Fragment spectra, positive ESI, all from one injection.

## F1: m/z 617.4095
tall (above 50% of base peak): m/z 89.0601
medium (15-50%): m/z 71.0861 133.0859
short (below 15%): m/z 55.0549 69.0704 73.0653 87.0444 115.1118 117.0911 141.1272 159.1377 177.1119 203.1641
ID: Ion formula C29H61O13+; adduct and structure open. It comes off at 2.5 min.
Assigned peaks: 55.0549 = C4H7+; 69.0704 = C5H9+; 71.0861 = C5H11+; 73.0653 = C4H9O+; 87.0444 = C4H7O2+; 89.0601 = C4H9O2+; 115.1118 = C7H15O+; 117.0911 = C6H13O2+; 159.1377 = C9H19O2+

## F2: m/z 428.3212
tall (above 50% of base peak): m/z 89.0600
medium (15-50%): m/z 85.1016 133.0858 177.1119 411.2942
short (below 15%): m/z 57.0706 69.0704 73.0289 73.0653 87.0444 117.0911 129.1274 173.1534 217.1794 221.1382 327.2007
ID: Ion C20H46NO8+, likely [M+NH4]+ of C20H42O8; structure open. It comes off at 2.6 min.
Assigned peaks: 57.0706 = C4H9+; 69.0704 = C5H9+; 73.0289 = C3H5O2+; 73.0653 = C4H9O+; 85.1016 = C6H13+; 87.0444 = C4H7O2+; 89.0600 = C4H9O2+; 117.0911 = C6H13O2+; 129.1274 = C8H17O+; 173.1534 = C10H21O2+; 217.1794 = C12H25O3+; 327.2007 = C14H31O8+; 411.2942 = C20H43O8+
Ranked candidates for C20H42O8 [M+NH4]+: CCCCCCOCCOCCOCCOCCOCCOCCOCCO, p=47%; CCC(C)CCOCCOCCOCCOCCOCCOCCOCCO, p=12%; not listed, p=41%

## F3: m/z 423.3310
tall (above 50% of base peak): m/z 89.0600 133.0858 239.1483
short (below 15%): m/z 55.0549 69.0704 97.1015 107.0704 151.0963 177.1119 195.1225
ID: Ion C22H47O7+, likely [M+H]+ of C22H46O7; structure open. It comes off at 2.6 min.
Assigned peaks: 55.0549 = C4H7+; 69.0704 = C5H9+; 89.0600 = C4H9O2+; 97.1015 = C7H13+; 107.0704 = C4H11O3+; 151.0963 = C6H15O4+; 195.1225 = C8H19O5+; 239.1483 = C10H23O6+
Ranked candidates for C22H46O7 [M+H]+: OCCCCCCCCCCCCOCCOCCOCCOCCOCCO, p=28%; not listed, p=72%

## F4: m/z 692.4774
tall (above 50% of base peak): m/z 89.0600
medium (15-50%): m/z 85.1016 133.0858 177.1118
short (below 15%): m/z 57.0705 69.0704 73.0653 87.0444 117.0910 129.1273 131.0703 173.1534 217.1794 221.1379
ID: Ion C32H70NO14+, likely [M+NH4]+ of C32H66O14; structure open. It comes off at 2.6 min.
Assigned peaks: 57.0705 = C4H9+; 69.0704 = C5H9+; 73.0653 = C4H9O+; 85.1016 = C6H13+; 87.0444 = C4H7O2+; 89.0600 = C4H9O2+; 117.0910 = C6H13O2+; 129.1273 = C8H17O+; 173.1534 = C10H21O2+; 217.1794 = C12H25O3+; 221.1379 = C10H21O5+
Ranked candidates for C32H66O14 [M+NH4]+: CCCCCCOCCOCCOCCOCCOCCOCCOCCOCCOCCOCCOCCOCCOCCO (in silico), p=16%; not listed, p=84%

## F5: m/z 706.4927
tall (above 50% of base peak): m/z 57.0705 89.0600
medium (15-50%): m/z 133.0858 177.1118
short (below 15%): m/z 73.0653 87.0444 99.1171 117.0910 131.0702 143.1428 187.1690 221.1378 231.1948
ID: Ion C33H72NO14+, likely [M+NH4]+ of C33H68O14; structure open. It comes off at 2.7 min.
Assigned peaks: 57.0705 = C4H9+; 73.0653 = C4H9O+; 87.0444 = C4H7O2+; 89.0600 = C4H9O2+; 99.1171 = C7H15+; 117.0910 = C6H13O2+; 187.1690 = C11H23O2+; 221.1378 = C10H21O5+; 231.1948 = C13H27O3+
Ranked candidates for C33H68O14 [M+NH4]+: CCCCCCCOCCOCCOCCOCCOCCOCCOCCOCCOCCOCCOCCOCCOCCO (in silico), p=19%; not listed, p=81%

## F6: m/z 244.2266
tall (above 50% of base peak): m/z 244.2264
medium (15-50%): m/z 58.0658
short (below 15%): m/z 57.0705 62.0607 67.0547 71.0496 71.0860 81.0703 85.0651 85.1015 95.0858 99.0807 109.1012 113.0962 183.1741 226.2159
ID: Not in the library, but it fragments like Lauric isopropanolamide (CCCCCCCCCCCC(=O)NCC(C)O) offset by -14.0157 = -CH2. Formula C14H29NO2, [M+H]+. Probably one CH2 fewer (demethylated form or lower homolog); the site is not known. The link is tentative. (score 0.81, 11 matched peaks). It comes off at 2.7 min.
Assigned peaks: 57.0705 = C4H9+; 58.0658 = C3H8N+; 62.0607 = C2H8NO+; 67.0547 = C5H7+; 71.0860 = C5H11+; 81.0703 = C6H9+; 85.1015 = C6H13+; 95.0858 = C7H11+; 109.1012 = C8H13+; 183.1741 = C12H23O+; 244.2264 = C14H30NO2+ (precursor)

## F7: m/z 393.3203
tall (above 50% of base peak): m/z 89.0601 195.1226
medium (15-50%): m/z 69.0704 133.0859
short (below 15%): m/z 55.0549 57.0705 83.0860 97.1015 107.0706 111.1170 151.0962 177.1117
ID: Ion C21H45O6+, likely [M+H]+ of C21H44O6; structure open. It comes off at 2.8 min.
Assigned peaks: 55.0549 = C4H7+; 57.0705 = C4H9+; 69.0704 = C5H9+; 83.0860 = C6H11+; 97.1015 = C7H13+; 107.0706 = C4H11O3+; 111.1170 = C8H15+; 151.0962 = C6H15O4+; 195.1226 = C8H19O5+

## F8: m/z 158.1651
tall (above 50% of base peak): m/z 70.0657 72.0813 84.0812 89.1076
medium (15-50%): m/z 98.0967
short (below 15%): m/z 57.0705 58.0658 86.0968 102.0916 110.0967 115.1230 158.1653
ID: Ion C8H20N3+, likely [M+H]+ of C8H19N3; structure open. It comes off at 2.6 min.
Assigned peaks: 57.0705 = C4H9+; 58.0658 = C3H8N+; 70.0657 = C4H8N+; 72.0813 = C4H10N+; 84.0812 = C5H10N+; 86.0968 = C5H12N+; 89.1076 = C4H13N2+; 98.0967 = C6H12N+; 115.1230 = C6H15N2+; 158.1653 = C8H20N3+ (precursor)
Ranked candidates for C8H19N3 [M+H]+: NCC=CCNCCCCN (in silico), p=15%; CNCCCNCC=CCN (in silico), p=3%; not listed, p=82%

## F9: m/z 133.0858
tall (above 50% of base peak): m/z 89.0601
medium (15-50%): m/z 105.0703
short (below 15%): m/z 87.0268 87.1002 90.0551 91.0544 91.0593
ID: Ion formula C6H13O3+; adduct and structure open. Possibly formed in the source. It comes off at 3.3 min.
Assigned peaks: 89.0601 = C4H9O2+

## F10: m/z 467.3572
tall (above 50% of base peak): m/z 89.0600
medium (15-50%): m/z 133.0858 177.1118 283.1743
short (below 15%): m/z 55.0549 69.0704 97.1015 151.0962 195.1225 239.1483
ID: Ion C24H51O8+, likely [M+H]+ of C24H50O8; structure open. It comes off at 2.6 min.
Assigned peaks: 69.0704 = C5H9+; 89.0600 = C4H9O2+; 151.0962 = C6H15O4+; 195.1225 = C8H19O5+; 239.1483 = C10H23O6+; 283.1743 = C12H27O7+
Ranked candidates for C24H50O8 [M+H]+: OCCCCCCCCCCCCOCCOCCOCCOCCOCCOCCO, p=27%; CCCCCCCCCCC(O)COCCOCCOCCOCCOCCOCCO, p=6%; CCCCCCCCCCCC(O)OCCOCCOCCOCCOCCOCCO (in silico), p=6%; not listed, p=61%

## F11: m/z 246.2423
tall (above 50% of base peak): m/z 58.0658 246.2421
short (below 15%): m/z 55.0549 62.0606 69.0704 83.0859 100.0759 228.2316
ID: Ion C14H32NO2+, likely [M+H]+ of C14H31NO2; structure open. It comes off at 2.5 min.
Assigned peaks: 55.0549 = C4H7+; 58.0658 = C3H8N+; 62.0606 = C2H8NO+; 69.0704 = C5H9+; 83.0859 = C6H11+; 228.2316 = C14H30NO+; 246.2421 = C14H32NO2+ (precursor)
Ranked candidates for C14H31NO2 [M+H]+: 2-hydroxy-N,N-dimethyldodecan-1-amine oxide, CCCCCCCCCCC(O)C[N+](C)(C)[O-], p=21%; not listed, p=79%

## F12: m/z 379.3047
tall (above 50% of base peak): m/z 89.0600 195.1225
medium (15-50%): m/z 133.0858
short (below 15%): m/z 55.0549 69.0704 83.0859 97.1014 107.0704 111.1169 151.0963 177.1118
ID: Ion C20H43O6+, likely [M+H]+ of C20H42O6; structure open. It comes off at 2.6 min.
Assigned peaks: 55.0549 = C4H7+; 69.0704 = C5H9+; 83.0859 = C6H11+; 89.0600 = C4H9O2+; 97.1014 = C7H13+; 107.0704 = C4H11O3+; 111.1169 = C8H15+; 151.0963 = C6H15O4+; 195.1225 = C8H19O5+
Ranked candidates for C20H42O6 [M+H]+: OCCCCCCCCCCCCOCCOCCOCCOCCO, p=24%; not listed, p=76%

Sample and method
Organism: Mus musculus
MS platform: q-exactive plus
Health: healthy control
Treatment: uninfected control
Material: left ventricle, outer wall
Dataset: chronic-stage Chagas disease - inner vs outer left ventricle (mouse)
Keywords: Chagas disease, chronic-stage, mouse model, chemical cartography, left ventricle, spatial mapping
